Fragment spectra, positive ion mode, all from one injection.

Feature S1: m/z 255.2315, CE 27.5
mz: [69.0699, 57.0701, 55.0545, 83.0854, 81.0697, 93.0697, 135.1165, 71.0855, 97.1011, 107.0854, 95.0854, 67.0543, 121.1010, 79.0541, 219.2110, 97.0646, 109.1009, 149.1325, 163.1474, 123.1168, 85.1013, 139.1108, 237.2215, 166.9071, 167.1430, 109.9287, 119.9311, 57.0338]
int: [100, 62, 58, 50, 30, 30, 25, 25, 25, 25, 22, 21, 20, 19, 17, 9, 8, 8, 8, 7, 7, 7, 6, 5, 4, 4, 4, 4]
The ion is C16H31O2+. Class: Fatty Acyls.
Peak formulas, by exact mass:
  237.2215: C16H29O+ loss of H2O
  219.2110: C16H27+ loss of 2 H2O
  167.1430: C11H19O+ loss of C5H12O
  139.1108: C9H15O+
  135.1165: C10H15+
  123.1168: C9H15+
  121.1010: C9H13+
  109.1009: C8H13+
  107.0854: C8H11+
  97.1011: C7H13+
  97.0646: C6H9O+
  95.0854: C7H11+
  93.0697: C7H9+
  85.1013: C6H13+
  83.0854: C6H11+
  81.0697: C6H9+
  79.0541: C6H7+
  71.0855: C5H11+
  69.0699: C5H9+
  67.0543: C5H7+
  57.0701: C4H9+
  57.0338: C3H5O+
  55.0545: C4H7+

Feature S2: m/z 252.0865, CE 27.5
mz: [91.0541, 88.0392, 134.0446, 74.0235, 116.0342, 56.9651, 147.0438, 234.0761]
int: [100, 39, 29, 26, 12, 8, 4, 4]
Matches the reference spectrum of Phenylacetylaspartic acid. Formula C12H13NO5, ion [M+H]+, structure O=C(O)CC(NC(=O)Cc1ccccc1)C(=O)O. Belongs to Carboxylic acids and derivatives.
Peak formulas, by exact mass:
  234.0761: C12H12NO4+ loss of H2O
  134.0446: C4H8NO4+ from *NC(CC(=O)O)C(=O)O
  116.0342: C4H6NO3+
  91.0541: C7H7+ benzyl/tropylium
  88.0392: C3H6NO2+
  74.0235: C2H4NO2+

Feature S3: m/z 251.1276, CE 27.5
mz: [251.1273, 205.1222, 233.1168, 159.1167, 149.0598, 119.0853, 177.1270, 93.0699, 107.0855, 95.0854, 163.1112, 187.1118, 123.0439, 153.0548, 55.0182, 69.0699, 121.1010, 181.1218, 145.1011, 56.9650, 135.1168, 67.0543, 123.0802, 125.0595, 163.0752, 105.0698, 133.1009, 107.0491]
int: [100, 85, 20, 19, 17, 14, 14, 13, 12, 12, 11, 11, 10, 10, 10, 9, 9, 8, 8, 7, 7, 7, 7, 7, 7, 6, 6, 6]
C14H19O4+; most likely C14H18O4 as [M+H]+. No structure assigned.
Peak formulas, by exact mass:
  251.1273: C14H19O4+ (precursor)
  233.1168: C14H17O3+ loss of H2O
  205.1222: C13H17O2+ loss of CH2O2
  187.1118: C13H15O+ loss of CH2O2 + H2O
  181.1218: C11H17O2+ loss of C3H2O2
  177.1270: C12H17O+ loss of C2H2O3
  163.1112: C11H15O+ loss of C3H4O3
  163.0752: C10H11O2+ loss of C4H8O2
  159.1167: C12H15+ loss of C2H4O4
  153.0548: C8H9O3+ loss of C6H10O
  149.0598: C9H9O2+
  145.1011: C11H13+
  135.1168: C10H15+
  133.1009: C10H13+
  125.0595: C7H9O2+
  123.0802: C8H11O+
  123.0439: C7H7O2+
  121.1010: C9H13+
  119.0853: C9H11+
  107.0855: C8H11+
  107.0491: C7H7O+
  105.0698: C8H9+
  95.0854: C7H11+
  93.0699: C7H9+
  69.0699: C5H9+
  67.0543: C5H7+
  55.0182: C3H3O+
Candidates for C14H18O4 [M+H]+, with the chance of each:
  CC1(C)CCC2OC(=O)C3C(=O)CC(=O)C1C23C: 24%
  Penicillone A, CC1C2CCC(=O)C3C(=O)C1(C)C(=O)C(C)(O)C32: 19%
  C=C1C(=O)OC2C1CCC1(C)COC(=O)C(C)C21: 4%
  something else: 53%

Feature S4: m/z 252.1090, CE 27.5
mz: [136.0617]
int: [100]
C10H13N5O3, seen as [M+H]+. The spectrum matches Deoxyadenosine, Nc1ncnc2c1ncn2C1CC(O)C(CO)O1 (MSI level 2). The isomer 5'-deoxyadenosine (CC1OC(n2cnc3c(N)ncnc32)C(O)C1O) fits about as well.
Peak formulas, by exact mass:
  136.0617: C5H6N5+

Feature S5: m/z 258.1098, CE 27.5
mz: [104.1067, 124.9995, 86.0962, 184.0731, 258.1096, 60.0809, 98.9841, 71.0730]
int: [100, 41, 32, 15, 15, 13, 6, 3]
C8H20NO6P, seen as [M+H]+. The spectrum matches Glycero-3-phosphocholine, C[N+](C)(C)CCOP(=O)([O-])OCC(O)CO (MSI level 2).
Peak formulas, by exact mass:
  258.1096: C8H21NO6P+ (precursor)
  184.0731: C5H15NO4P+ loss of C3H6O2
  124.9995: C2H6O4P+
  104.1067: C5H14NO+
  98.9841: H4O4P+
  86.0962: C5H12N+
  60.0809: C3H10N+

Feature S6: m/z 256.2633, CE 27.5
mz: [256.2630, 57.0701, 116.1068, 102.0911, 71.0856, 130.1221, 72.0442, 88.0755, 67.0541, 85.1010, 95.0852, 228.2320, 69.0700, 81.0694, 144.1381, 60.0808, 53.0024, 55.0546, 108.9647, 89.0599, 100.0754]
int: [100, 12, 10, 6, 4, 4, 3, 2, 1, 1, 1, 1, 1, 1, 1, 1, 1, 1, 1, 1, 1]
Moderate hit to Palmitamide, CCCCCCCCCCCCCCCC(N)=O; C16H33NO as [M+H]+. The formula is firmer than the structure. Could also be amylamine-C11:0. Belongs to Fatty Acyls.
Peak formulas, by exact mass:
  256.2630: C16H34NO+ (precursor)
  130.1221: C7H16NO+
  116.1068: C6H14NO+
  102.0911: C5H12NO+
  100.0754: C5H10NO+
  95.0852: C7H11+
  88.0755: C4H10NO+
  85.1010: C6H13+
  81.0694: C6H9+
  71.0856: C5H11+
  69.0700: C5H9+
  67.0541: C5H7+
  57.0701: C4H9+
  55.0546: C4H7+

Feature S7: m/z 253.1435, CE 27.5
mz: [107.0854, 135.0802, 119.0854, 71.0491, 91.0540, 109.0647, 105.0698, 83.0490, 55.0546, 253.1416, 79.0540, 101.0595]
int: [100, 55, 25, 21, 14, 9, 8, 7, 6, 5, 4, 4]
C14H21O4+; most likely C14H20O4 as [M+H]+. No structure assigned. Class: Benzene and substituted derivatives.
Peak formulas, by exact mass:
  253.1416: C14H21O4+ (precursor)
  135.0802: C9H11O+
  119.0854: C9H11+
  109.0647: C7H9O+
  107.0854: C8H11+
  105.0698: C8H9+
  91.0540: C7H7+
  83.0490: C5H7O+
  71.0491: C4H7O+
  55.0546: C4H7+
Candidates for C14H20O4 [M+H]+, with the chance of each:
  Cc1ccc(C2OCC(CO)(CO)CO2)cc1C: 40%
  something else: 60%

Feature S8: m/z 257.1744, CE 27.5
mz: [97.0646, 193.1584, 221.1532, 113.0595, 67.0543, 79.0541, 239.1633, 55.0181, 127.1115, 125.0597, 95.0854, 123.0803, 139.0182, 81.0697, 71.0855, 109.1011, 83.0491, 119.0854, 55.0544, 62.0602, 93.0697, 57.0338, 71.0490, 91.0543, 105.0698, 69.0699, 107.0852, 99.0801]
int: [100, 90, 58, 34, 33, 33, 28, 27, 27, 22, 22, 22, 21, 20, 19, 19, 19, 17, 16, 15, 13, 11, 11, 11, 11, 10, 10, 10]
The ion is C14H25O4+.
Peak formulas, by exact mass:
  239.1633: C14H23O3+ loss of H2O
  221.1532: C14H21O2+ loss of 2 H2O
  193.1584: C13H21O+ loss of CH2O2 + H2O
  127.1115: C8H15O+
  125.0597: C7H9O2+
  123.0803: C8H11O+
  119.0854: C9H11+
  113.0595: C6H9O2+
  109.1011: C8H13+
  107.0852: C8H11+
  105.0698: C8H9+
  99.0801: C6H11O+
  97.0646: C6H9O+
  95.0854: C7H11+
  93.0697: C7H9+
  91.0543: C7H7+
  83.0491: C5H7O+
  81.0697: C6H9+
  79.0541: C6H7+
  71.0855: C5H11+
  71.0490: C4H7O+
  69.0699: C5H9+
  67.0543: C5H7+
  57.0338: C3H5O+
  55.0544: C4H7+
  55.0181: C3H3O+

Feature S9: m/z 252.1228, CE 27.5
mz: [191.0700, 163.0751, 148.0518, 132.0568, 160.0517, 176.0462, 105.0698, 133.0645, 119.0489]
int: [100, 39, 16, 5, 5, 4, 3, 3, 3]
The ion is C13H18NO4+. Class: Cinnamic acids and derivatives.
Peak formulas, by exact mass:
  191.0700: C11H11O3+ loss of C2H7NO
  163.0751: C10H11O2+ loss of C3H7NO2
  148.0518: C9H8O2+•

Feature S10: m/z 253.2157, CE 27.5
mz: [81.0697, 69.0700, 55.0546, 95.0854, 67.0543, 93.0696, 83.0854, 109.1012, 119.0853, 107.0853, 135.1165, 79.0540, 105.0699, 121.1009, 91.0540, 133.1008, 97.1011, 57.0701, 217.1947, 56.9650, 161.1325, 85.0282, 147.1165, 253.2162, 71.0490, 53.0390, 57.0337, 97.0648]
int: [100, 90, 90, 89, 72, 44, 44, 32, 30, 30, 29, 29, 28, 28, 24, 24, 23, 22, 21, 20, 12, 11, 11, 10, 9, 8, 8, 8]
The ion is C16H29O2+.
Peak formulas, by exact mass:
  253.2162: C16H29O2+ (precursor)
  217.1947: C16H25+ loss of 2 H2O
  135.1165: C10H15+
  133.1008: C10H13+
  121.1009: C9H13+
  119.0853: C9H11+
  109.1012: C8H13+
  107.0853: C8H11+
  105.0699: C8H9+
  97.1011: C7H13+
  97.0648: C6H9O+
  95.0854: C7H11+
  93.0696: C7H9+
  91.0540: C7H7+
  85.0282: C4H5O2+
  83.0854: C6H11+
  81.0697: C6H9+
  79.0540: C6H7+
  71.0490: C4H7O+
  69.0700: C5H9+
  67.0543: C5H7+
  57.0701: C4H9+
  57.0337: C3H5O+
  55.0546: C4H7+
  53.0390: C4H5+

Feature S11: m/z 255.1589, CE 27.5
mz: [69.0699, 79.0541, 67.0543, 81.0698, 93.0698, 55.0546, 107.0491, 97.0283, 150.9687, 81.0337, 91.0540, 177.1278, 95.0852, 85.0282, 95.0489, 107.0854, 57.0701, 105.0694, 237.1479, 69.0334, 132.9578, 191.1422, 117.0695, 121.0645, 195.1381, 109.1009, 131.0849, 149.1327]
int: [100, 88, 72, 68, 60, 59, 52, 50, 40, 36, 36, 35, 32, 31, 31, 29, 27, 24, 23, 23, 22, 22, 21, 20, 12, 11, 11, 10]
The ion is C14H23O4+.
Peak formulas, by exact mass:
  237.1479: C14H21O3+ loss of H2O
  195.1381: C12H19O2+ loss of C2H4O2
  191.1422: C13H19O+ loss of CH2O2 + H2O
  177.1278: C12H17O+ loss of C2H6O3
  149.1327: C11H17+
  131.0849: C10H11+
  121.0645: C8H9O+
  117.0695: C9H9+
  109.1009: C8H13+
  107.0854: C8H11+
  107.0491: C7H7O+
  105.0694: C8H9+
  97.0283: C5H5O2+
  95.0852: C7H11+
  95.0489: C6H7O+
  93.0698: C7H9+
  91.0540: C7H7+
  85.0282: C4H5O2+
  81.0698: C6H9+
  81.0337: C5H5O+
  79.0541: C6H7+
  69.0699: C5H9+
  69.0334: C4H5O+
  67.0543: C5H7+
  57.0701: C4H9+
  55.0546: C4H7+

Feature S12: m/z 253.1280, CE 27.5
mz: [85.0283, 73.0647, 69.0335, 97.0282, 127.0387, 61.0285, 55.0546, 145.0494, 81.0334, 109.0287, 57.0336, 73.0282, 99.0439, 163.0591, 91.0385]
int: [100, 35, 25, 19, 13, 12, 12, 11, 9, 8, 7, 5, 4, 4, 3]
C10H21O7+; most likely C10H20O7 as [M+H]+. No structure assigned.
Peak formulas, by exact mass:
  127.0387: C6H7O3+
  109.0287: C6H5O2+
  99.0439: C5H7O2+
  97.0282: C5H5O2+
  85.0283: C4H5O2+
  81.0334: C5H5O+
  73.0647: C4H9O+
  73.0282: C3H5O2+
  69.0335: C4H5O+
  61.0285: C2H5O2+
  57.0336: C3H5O+
  55.0546: C4H7+

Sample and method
Organism listed for the study: Zea mays
Instrument: Q Exactive
Title: Reference metabolome of Zea mays, several tissues, redundant spectra removed
